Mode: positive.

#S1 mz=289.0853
(68.0498 148) C4H6N+
(72.0810 53) C4H10N+
(114.0551 1000) C5H8NO2+ loss of C6H9NO3S
(116.0166 53) C4H6NOS+ loss of C7H11NO4
(126.0375 48) C6H8NS+ loss of C5H9NO5
(158.0271 235) C6H8NO2S+ loss of C5H9NO3
(172.0427 387) C7H10NO2S+ loss of C4H7NO3
(225.0694 78) C10H13N2O2S+ loss of CH2O2 + H2O
(243.0798 318) C10H15N2O3S+ loss of CH2O2
(289.0852 479) precursor
Annotation: Ion formula C11H17N2O5S+; adduct and structure open. (p = 0.99). tR 135 s.

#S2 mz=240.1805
(58.0656 203)
(59.0496 627) C3H7O+ loss of C7H19NO4
(99.0441 192) C5H7O2+ loss of C5H19NO3
(103.0754 1000) C5H11O2+ loss of C5H15NO3
(104.0789 70)
(109.0649 71) C7H9O+ loss of C3H17NO4
(111.0808 92) C7H11O+ loss of C3H15NO4
(123.0806 77) C8H11O+ loss of C2H15NO4
(147.1019 177) C7H15O3+ loss of C3H11NO2
(223.1538 154) C10H23O5+ loss of NH3
Annotation: Ion formula C10H26NO5+; adduct and structure open. (p = 1.00). tR 145 s.

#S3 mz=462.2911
(57.0340 86) C3H5O+
(70.0654 54)
(86.0965 64)
(87.0441 86) C4H7O2+
(89.0598 1000) C4H9O2+
(101.0598 162) C5H9O2+
(133.0862 626) C6H13O3+
(145.0862 131) C7H13O3+
(177.1123 95) C8H17O4+
(445.2643 94) C19H41O11+ loss of NH3
Annotation: C19H44NO11+; most likely C19H40O11 as [M+NH4]+. No structure assigned. (p = 0.97). tR 145 s.
Chance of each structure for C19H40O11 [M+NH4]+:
- 6% OCCOCCOCCOCCOCC(O)COCCOCCOCCOCCO (in silico)
- 5% OCCOCCOCCOCCOCCOCC(O)COCCOCCOCCO (in silico)
- 89% something else

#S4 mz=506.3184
(57.0340 56) C3H5O+
(70.0654 63)
(87.0441 109) C4H7O2+
(89.0597 1000) C4H9O2+
(90.0631 46)
(101.0598 158) C5H9O2+
(133.0862 642) C6H13O3+
(145.0861 121) C7H13O3+
(177.1124 79) C8H17O4+
Annotation: Ion formula C21H48NO12+; adduct and structure open. (p = 1.00). tR 151 s.

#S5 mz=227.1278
(107.0856 295) C8H11+ loss of C4H8O4
(121.1013 640) C9H13+ loss of C3H6O4
(123.0806 339) C8H11O+ loss of C4H8O3
(131.0858 291) C10H11+ loss of C2H8O4
(133.1014 712) C10H13+ loss of C2H6O4
(145.1013 304)
(149.0962 1000) C10H13O+ loss of C2H6O3
(151.1118 615) C10H15O+ loss of C2H4O3
(163.1117 286) C11H15O+ loss of CH2O2 + H2O
(167.1067 875) C10H15O2+ loss of C2H4O2
Annotation: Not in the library, but it fragments like Methyl jasmonate (CCC=CCC1C(=O)CCC1CC(=O)OC) offset by +1.9793 = +O -CH2. Formula C12H18O4, [M+H]+. Treat the relationship as a lead only. tR 158 s.

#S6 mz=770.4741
(87.0441 158) C4H7O2+
(89.0597 1000) C4H9O2+
(90.0631 42)
(101.0598 93) C5H9O2+
(133.0862 647) C6H13O3+
(134.0895 43)
(145.0861 50) C7H13O3+
(177.1124 127) C8H17O4+
Annotation: C33H72NO18+; most likely C33H68O18 as [M+NH4]+. No structure assigned. (p = 0.90). tR 171 s.
Chance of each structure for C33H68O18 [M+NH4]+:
- 13% OCCOCCOCCOCCOCCOCC(COCCOCCOCCOCCOCCO)OCCOCCOCCOCCOCCO
- 87% something else

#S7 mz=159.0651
(55.0547 200) C4H7+ loss of C3H4O4
(55.9349 128)
(57.0340 1000) C3H5O+ loss of C4H6O3
(61.0288 120) C2H5O2+ loss of C5H6O2
(83.0856 179)
(98.0965 167)
(113.9638 336)
(128.9510 174)
(131.9744 136)
(159.0652 626) precursor
Annotation: Ion formula C7H11O4+; adduct and structure open. (p = 0.93). tR 174 s.
Chance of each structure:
- 8% [(E)-3-acetyloxyprop-2-enyl] acetate, CC(=O)OC=CCOC(C)=O as [M+H]+
- 7% 2-acetyloxyprop-1-enyl acetate, CC(=O)OC=C(C)OC(C)=O as [M+H]+
- 5% Glyceryl diacetate, CC(=O)OCC(CO)OC(C)=O as [M+H-H2O]+
- 80% something else

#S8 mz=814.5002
(87.0441 172) C4H7O2+
(89.0597 1000) C4H9O2+
(101.0598 87) C5H9O2+
(133.0862 581) C6H13O3+
(145.0862 47) C7H13O3+
(177.1124 105) C8H17O4+
Annotation: C35H76NO19+; most likely C35H72O19 as [M+NH4]+. No structure assigned. (p = 0.90). tR 174 s.
Chance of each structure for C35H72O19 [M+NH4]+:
- 8% OCCOCCOCCOCCOCCOCCOCCOCCOCCOCCOCCOCCOCCOCCOCCOCCOCC(O)CO (in silico)
- 5% OCCOCCOCCOCCOCC(COCCOCCOCCO)(COCCOCCOCCOCCO)COCCOCCOCCOCCO
- 87% something else

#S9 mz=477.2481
(71.0494 318) C4H7O+
(89.0597 350) C4H9O2+
(99.0441 1000) C5H7O2+
(133.0861 141) C6H13O3+
(157.1012 148) C12H13+
(171.1171 177) C13H15+
(197.1330 125) C15H17+
(199.1479 119) C15H19+
(227.1795 137) C17H23+
(459.2357 123)
Annotation: Ion formula C26H37O8+; adduct and structure open. (p = 0.99). tR 193 s.

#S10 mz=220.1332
(69.0338 177) C4H5O+ loss of C9H13NO
(69.0702 1000) C5H9+ loss of C8H9NO2
(70.0735 61)
(90.9766 84)
(113.0597 67) C6H9O2+ loss of C7H9N
(132.0809 60) C9H10N+ loss of C4H8O2
(202.1230 607) C13H16NO+ loss of H2O
(203.1265 116)
(220.1332 118) precursor
Annotation: C13H18NO2+; most likely C13H17NO2 as [M+H]+. No structure assigned. (p = 0.88). tR 209 s.

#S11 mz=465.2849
(81.0700 256) C6H9+
(85.0649 1000) C5H9O+
(95.0855 254) C7H11+
(99.0805 365) C6H11O+
(107.0856 275) C8H11+
(111.0805 975) C7H11O+
(119.0857 393) C9H11+
(133.1014 237) C10H13+
(147.1171 308) C11H15+
(429.2638 249) C26H37O5+ loss of 2 H2O
Annotation: Ion formula C26H41O7+; adduct and structure open. (p = 0.99). tR 212 s.

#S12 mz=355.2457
(81.0699 86) C6H9+
(90.9766 94)
(95.0855 72) C7H11+
(107.0856 78) C8H11+
(113.0598 141) C6H9O2+
(121.1014 81) C9H13+
(133.1014 112) C10H13+
(167.1066 88) C10H15O2+ loss of C8H21NaO3
(321.1693 76)
(355.2452 1000) precursor
Annotation: C18H36NaO5+; most likely C18H36O5 as [M+Na]+. No structure assigned. Class: Fatty Acyls. This ion alone may not settle the call. (p = 0.91). tR 229 s.

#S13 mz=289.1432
(69.0702 283) C5H9+
(81.0700 216) C6H9+
(83.0856 196) C6H11+
(90.9767 349)
(95.0855 229) C7H11+ loss of C10H10O4
(97.1012 237) C7H13+ loss of C10H8O4
(133.1015 199) C10H13+ loss of C7H8O4
(137.0601 348) C8H9O2+ loss of C9H12O2
(175.0756 1000) C11H11O2+ loss of C6H10O2
(217.1953 182)
Annotation: Ion formula C17H21O4+; adduct and structure open. (p = 0.99). tR 238 s.

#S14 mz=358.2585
(81.0700 436) C6H9+
(95.0855 468) C7H11+
(109.1013 380) C8H13+
(121.1013 466) C9H13+
(135.1171 559) C10H15+
(277.2160 348) C18H29O2+ loss of CH7NO3
(287.2003 480) C19H27O2+ loss of H9NO3
(305.2111 1000) C19H29O3+ loss of 2 H2O + NH3
(311.2646 376)
(323.2208 412) C19H31O4+ loss of H2O + NH3
Annotation: C19H36NO5+; most likely C19H32O5 as [M+NH4]+. No structure assigned. (p = 0.95). tR 280 s.

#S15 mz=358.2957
(81.0700 412) C6H9+
(99.0442 375) C5H7O2+
(99.0806 430) C6H11O+
(109.1014 718) C8H13+
(121.0284 485) C7H5O2+
(123.0804 488) C8H11O+
(163.0754 1000) C10H11O2+ loss of C10H29NO2
(179.0703 513)
(189.1125 716) C9H17O4+ loss of C11H23N
(279.2330 459) C18H31O2+ loss of C2H9NO2
Annotation: Best ion formula, uncertain: C20H40NO4+. (p = 0.59). tR 292 s.

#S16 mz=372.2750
(81.0701 341) C6H9+
(90.9766 421)
(121.1014 206) C9H13+
(135.1173 217) C10H15+
(291.2312 335) C19H31O2+ loss of CH7NO3
(301.2161 581) C20H29O2+ loss of H9NO3
(302.2197 157)
(319.2268 1000) C20H31O3+ loss of 2 H2O + NH3
(320.2303 240)
(337.2369 347) C20H33O4+ loss of H2O + NH3
Annotation: C20H38NO5+; most likely C20H34O5 as [M+NH4]+. No structure assigned. (p = 0.97). tR 293 s.

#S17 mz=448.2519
(67.0547 176) C5H7+
(79.0545 221) C6H7+
(81.0702 211) C6H9+
(86.0060 169) C3H4NS+
(91.0542 170) C7H7+
(93.0699 183) C7H9+
(95.0855 205) C7H11+
(116.0708 283) C5H10NO2+
(132.0117 1000) C4H6NO2S+
(448.2511 333) precursor
Annotation: Formula only (level 4): C25H37NO4S, [M+H]+. tR 294 s.

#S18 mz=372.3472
(70.0654 139) C4H8N+
(88.0757 1000) C4H10NO+
(106.0863 222) C4H12NO2+
(311.2944 292) C20H39O2+ loss of C2H7NO
(312.2979 62)
(372.3471 275) precursor
Annotation: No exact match. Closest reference: Lauryl diethanolamide, CCCCCCCCCCCC(=O)N(CCO)CCO ([M+H]+ 288.2533), shifted by +84.0939 (+C6H12). Formula C22H45NO3, [M+H]+. Reads as C6H12 more (longer chain). The link is tentative. tR 344 s.

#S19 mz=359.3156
(57.0703 1000) C4H9+
(71.0858 729) C5H11+
(81.0700 425) C6H9+
(83.0856 260) C6H11+
(85.1012 427) C6H13+
(95.0855 566) C7H11+
(97.1012 215) C7H13+
(109.1013 379) C8H13+
(123.1170 217) C9H15+
(341.3048 649) C21H41O3+ loss of H2O
Annotation: C21H42O4, [M+H]+: MG 18:0 or an isomer (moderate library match). tR 428 s.
